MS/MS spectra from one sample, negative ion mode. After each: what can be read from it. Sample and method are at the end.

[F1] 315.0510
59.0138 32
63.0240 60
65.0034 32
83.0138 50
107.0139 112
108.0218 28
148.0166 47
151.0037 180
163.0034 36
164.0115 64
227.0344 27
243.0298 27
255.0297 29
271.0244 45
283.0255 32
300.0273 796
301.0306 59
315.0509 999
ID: Putatively Isorhamnetin (C16H12O7, [M-H]-): COc1cc(-c2oc3cc(O)cc(O)c3c(=O)c2O)ccc1O The isomer Tamarixetin (COc1ccc(-c2oc3cc(O)cc(O)c3c(=O)c2O)cc1O) fits about as well. Belongs to Phenylpropanoids and polyketides / Flavonoids. CE 27.5.
Annotated peaks: 63.0240 C5H3-; 65.0034 C4HO-; 83.0138 C4H3O2-; 243.0298 C13H7O5- (C3H4O2 lost); 315.0509 C16H11O7- (precursor)

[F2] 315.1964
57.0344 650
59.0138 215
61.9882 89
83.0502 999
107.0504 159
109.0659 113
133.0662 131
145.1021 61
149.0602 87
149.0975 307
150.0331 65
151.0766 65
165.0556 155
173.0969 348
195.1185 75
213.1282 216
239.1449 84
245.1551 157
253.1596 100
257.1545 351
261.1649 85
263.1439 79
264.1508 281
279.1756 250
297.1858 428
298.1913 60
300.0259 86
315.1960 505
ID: Ion formula C20H27O3-; adduct and structure open. CE 27.5.
Annotated peaks: 57.0344 C3H5O-; 59.0138 C2H3O2-; 83.0502 C5H7O-; 107.0504 C7H7O-; 109.0659 C7H9O-; 133.0662 C9H9O-; 145.1021 C11H13-; 149.0975 C10H13O-; 151.0766 C9H11O2-; 165.0556 C9H9O3-; 173.0969 C12H13O-; 195.1185 C15H15-; 213.1282 C15H17O-; 239.1449 C17H19O- (C3H8O2 lost); 245.1551 C16H21O2- (C4H6O lost); 253.1596 C18H21O- (C2H6O2 lost); 261.1649 C20H21- (3 H2O lost); 279.1756 C20H23O- (2 H2O lost); 315.1960 C20H27O3- (precursor)

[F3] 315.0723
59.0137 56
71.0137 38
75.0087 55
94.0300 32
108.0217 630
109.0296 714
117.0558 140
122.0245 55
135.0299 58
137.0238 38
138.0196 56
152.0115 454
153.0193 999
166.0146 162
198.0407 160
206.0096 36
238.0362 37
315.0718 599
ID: C13H15O9-; most likely C13H16O9 as [M-H]-. No structure assigned. Class: Organooxygen compounds. CE 27.5.
Annotated peaks: 59.0137 C2H3O2-; 75.0087 C2H3O3-; 108.0217 C6H4O2-•; 109.0296 C6H5O2-; 117.0558 C5H9O3-; 135.0299 C4H7O5-; 152.0115 C7H4O4-•; 153.0193 C7H5O4-; 315.0718 C13H15O9- (precursor)
Structure candidates for C13H16O9 [M-H]-, most likely first: 15% gentisic acid 5-O-beta-glucoside, O=C(O)c1cc(OC2OC(CO)C(O)C(O)C2O)ccc1O; 4% Protocatechuic acid 4-O-beta-glucoside, O=C(O)c1ccc(OC2OC(CO)C(O)C(O)C2O)c(O)c1; 3% 2,3-dihydroxybenzoic acid 3-O-glucoside, O=C(O)c1cccc(OC2OC(CO)C(O)C(O)C2O)c1O; 3% 2,5-dihydroxybenzoic acid 2-O-glucoside, O=C(O)c1cc(O)ccc1OC1OC(CO)C(O)C(O)C1O; 75% something else

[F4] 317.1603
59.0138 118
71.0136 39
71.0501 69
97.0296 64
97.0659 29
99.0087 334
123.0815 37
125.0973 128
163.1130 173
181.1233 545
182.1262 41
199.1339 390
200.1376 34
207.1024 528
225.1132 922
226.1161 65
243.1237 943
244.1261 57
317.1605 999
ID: Ion formula C15H25O7-; adduct and structure open. CE 27.5.
Annotated peaks: 59.0138 C2H3O2-; 71.0136 C3H3O2-; 71.0501 C4H7O-; 97.0296 C5H5O2-; 99.0087 C4H3O3-; 125.0973 C8H13O-; 163.1130 C11H15O-; 181.1233 C11H17O2-; 199.1339 C11H19O3-; 207.1024 C12H15O3-; 225.1132 C12H17O4- (C3H8O3 lost); 243.1237 C12H19O5- (C3H6O2 lost); 317.1605 C15H25O7- (precursor)

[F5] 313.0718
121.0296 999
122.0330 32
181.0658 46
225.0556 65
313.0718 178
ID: C17H13O6-; most likely C17H14O6 as [M-H]-. No structure assigned. CE 27.5.
Annotated peaks: 121.0296 C7H5O2-; 181.0658 C13H9O-; 225.0556 C14H9O3- (C3H4O3 lost); 313.0718 C17H13O6- (precursor)

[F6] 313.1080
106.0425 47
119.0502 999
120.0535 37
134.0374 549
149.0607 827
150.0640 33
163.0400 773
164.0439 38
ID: Ion formula C18H17O5-; adduct and structure open. CE 27.5.
Annotated peaks: 119.0502 C8H7O-; 134.0374 C8H6O2-•; 149.0607 C9H9O2-; 163.0400 C9H7O3-

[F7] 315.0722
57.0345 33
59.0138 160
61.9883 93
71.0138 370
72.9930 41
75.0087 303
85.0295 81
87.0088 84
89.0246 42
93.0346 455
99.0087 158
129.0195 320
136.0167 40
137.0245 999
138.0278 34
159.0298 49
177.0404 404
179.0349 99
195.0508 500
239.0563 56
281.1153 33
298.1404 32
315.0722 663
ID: Ion formula C13H15O9-; adduct and structure open. CE 27.5.
Annotated peaks: 59.0138 C2H3O2-; 71.0138 C3H3O2-; 72.9930 C2HO3-; 75.0087 C2H3O3-; 85.0295 C4H5O2-; 87.0088 C3H3O3-; 89.0246 C3H5O3-; 93.0346 C6H5O-; 99.0087 C4H3O3-; 129.0195 C5H5O4-; 137.0245 C7H5O3-; 159.0298 C6H7O5-; 177.0404 C6H9O6-; 179.0349 C9H7O4-; 195.0508 C6H11O7-; 239.0563 C11H11O6- (C2H4O3 lost); 315.0722 C13H15O9- (precursor)

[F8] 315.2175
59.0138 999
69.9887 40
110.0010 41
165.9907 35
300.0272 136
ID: Ion formula C17H31O5-; adduct and structure open. CE 27.5.
Annotated peaks: 59.0138 C2H3O2-

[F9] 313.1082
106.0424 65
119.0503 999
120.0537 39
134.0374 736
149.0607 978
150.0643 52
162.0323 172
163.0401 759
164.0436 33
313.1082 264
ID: Ion formula C18H17O5-; adduct and structure open. CE 27.5.
Annotated peaks: 119.0503 C8H7O-; 134.0374 C8H6O2-•; 149.0607 C9H9O2-; 162.0323 C9H6O3-•; 163.0401 C9H7O3-; 313.1082 C18H17O5- (precursor)

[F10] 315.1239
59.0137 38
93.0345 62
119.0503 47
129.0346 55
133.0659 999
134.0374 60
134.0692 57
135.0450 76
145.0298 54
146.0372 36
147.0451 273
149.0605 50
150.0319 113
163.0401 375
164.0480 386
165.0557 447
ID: C18H19O5-; most likely C18H20O5 as [M-H]-. No structure assigned. CE 27.5.
Annotated peaks: 93.0345 C6H5O-; 119.0503 C8H7O-; 129.0346 C9H5O-; 133.0659 C9H9O-; 135.0450 C8H7O2-; 145.0298 C9H5O2-; 147.0451 C9H7O2-; 149.0605 C9H9O2-; 150.0319 C8H6O3-•; 163.0401 C9H7O3-; 164.0480 C9H8O3-•; 165.0557 C9H9O3-
Structure candidates for C18H20O5 [M-H]-, most likely first: 19% CC(Oc1ccc(C=CCO)cc1O)C(O)c1ccc(O)cc1 (in silico); 3% Oc1ccc(C=CCOCC(O)C(O)c2ccc(O)cc2)cc1 (in silico); 78% something else

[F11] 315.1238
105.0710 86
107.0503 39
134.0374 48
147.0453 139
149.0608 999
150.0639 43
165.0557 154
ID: C18H19O5-; most likely C18H20O5 as [M-H]-. No structure assigned. CE 27.5.
Annotated peaks: 105.0710 C8H9-; 147.0453 C9H7O2-; 149.0608 C9H9O2-; 165.0557 C9H9O3-

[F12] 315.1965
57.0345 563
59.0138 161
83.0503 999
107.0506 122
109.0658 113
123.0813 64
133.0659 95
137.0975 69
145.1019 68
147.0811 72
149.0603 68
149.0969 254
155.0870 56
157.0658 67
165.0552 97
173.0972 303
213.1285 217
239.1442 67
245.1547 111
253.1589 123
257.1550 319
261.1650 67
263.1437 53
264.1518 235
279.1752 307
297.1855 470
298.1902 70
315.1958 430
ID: Ion formula C20H27O3-; adduct and structure open. CE 27.5.
Annotated peaks: 57.0345 C3H5O-; 59.0138 C2H3O2-; 83.0503 C5H7O-; 107.0506 C7H7O-; 109.0658 C7H9O-; 123.0813 C8H11O-; 133.0659 C9H9O-; 137.0975 C9H13O-; 145.1019 C11H13-; 147.0811 C10H11O-; 149.0603 C9H9O2-; 149.0969 C10H13O-; 155.0870 C12H11-; 157.0658 C11H9O-; 173.0972 C12H13O-; 213.1285 C15H17O-; 239.1442 C17H19O- (C3H8O2 lost); 245.1547 C16H21O2- (C4H6O lost); 257.1550 C17H21O2- (C3H6O lost); 261.1650 C20H21- (3 H2O lost); 315.1958 C20H27O3- (precursor)

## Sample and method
Organism listed for the study: Sedum alfredii
Instrument: Q Exactive
Title: Reference metabolome of Sedum alfredii, several tissues, redundant spectra removed
